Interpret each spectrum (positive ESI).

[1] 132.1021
mz=86.096; int=100; label=C5H12N+ (loss of CH2O2)
mz=87.098; int=21
mz=89.018; int=16
mz=91.962; int=11
mz=113.069; int=18
mz=114.063; int=22
mz=132.102; int=100; label=precursor
Likely formula C6H13NO2 ([M+H]+, ion C6H14NO2+). RT = 6.6 min.
Chance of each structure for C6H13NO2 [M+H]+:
- 26% Leucine, CC(C)CC(N)C(=O)O
- 4% Isoleucine, CCC(C)C(N)C(=O)O
- 70% none of these

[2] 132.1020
mz=86.024; int=13
mz=86.096; int=82; label=C5H12N+ (loss of CH2O2)
mz=111.019; int=23
mz=113.022; int=10
mz=117.958; int=20
mz=132.102; int=100; label=precursor
Likely formula C6H13NO2 ([M+H]+, ion C6H14NO2+). Likely class: Carboxylic acids and derivatives. RT = 6.7 min.
Chance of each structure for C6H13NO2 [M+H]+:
- 11% Isoleucine, CCC(C)C(N)C(=O)O
- 5% Leucine, CC(C)CC(N)C(=O)O
- 84% none of these

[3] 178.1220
mz=91.059; int=21
mz=119.050; int=29; label=C8H7O+ (loss of C3H9N)
mz=178.123; int=100; label=precursor
Ion formula C11H16NO+; adduct and structure open. RT = 8.1 min.
Chance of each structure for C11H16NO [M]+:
- 28% trimethyl(phenacyl)azanium, C[N+](C)(C)CC(=O)c1ccccc1
- 18% (2-formylphenyl)methyl-trimethylazanium, C[N+](C)(C)Cc1ccccc1C=O
- 13% [(E)-2-(4-hydroxyphenyl)ethenyl]-trimethylazanium, C[N+](C)(C)C=Cc1ccc(O)cc1
- 5% trimethyl-(4-methylbenzoyl)azanium, Cc1ccc(C(=O)[N+](C)(C)C)cc1
- 36% none of these

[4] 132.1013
mz=86.096; int=35; label=C5H12N+ (loss of CH2O2)
mz=87.100; int=10
mz=100.015; int=10
mz=109.113; int=3
mz=111.017; int=10
mz=112.017; int=3
mz=132.102; int=100; label=precursor
Likely formula C6H13NO2 ([M+H]+, ion C6H14NO2+). RT = 8.4 min.
Chance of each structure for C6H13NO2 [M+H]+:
- 50% Leucine, CC(C)CC(N)C(=O)O
- 10% Isoleucine, CCC(C)C(N)C(=O)O
- 40% none of these

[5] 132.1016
mz=86.096; int=96; label=C5H12N+ (loss of CH2O2)
mz=87.099; int=37
mz=90.973; int=8
mz=123.962; int=4
mz=132.102; int=100; label=precursor
Likely formula C6H13NO2 ([M+H]+, ion C6H14NO2+). Likely class: Carboxylic acids and derivatives. RT = 9.9 min.
Chance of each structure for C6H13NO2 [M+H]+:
- 26% Leucine, CC(C)CC(N)C(=O)O
- 74% none of these

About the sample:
Sample origin: Homo sapiens
MS platform: maXis
Preparation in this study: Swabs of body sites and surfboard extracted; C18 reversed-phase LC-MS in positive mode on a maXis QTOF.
Material: surfboard surface swab
Method: C18 reversed phase, positive mode, maXis
Project: Surferbiome Ireland
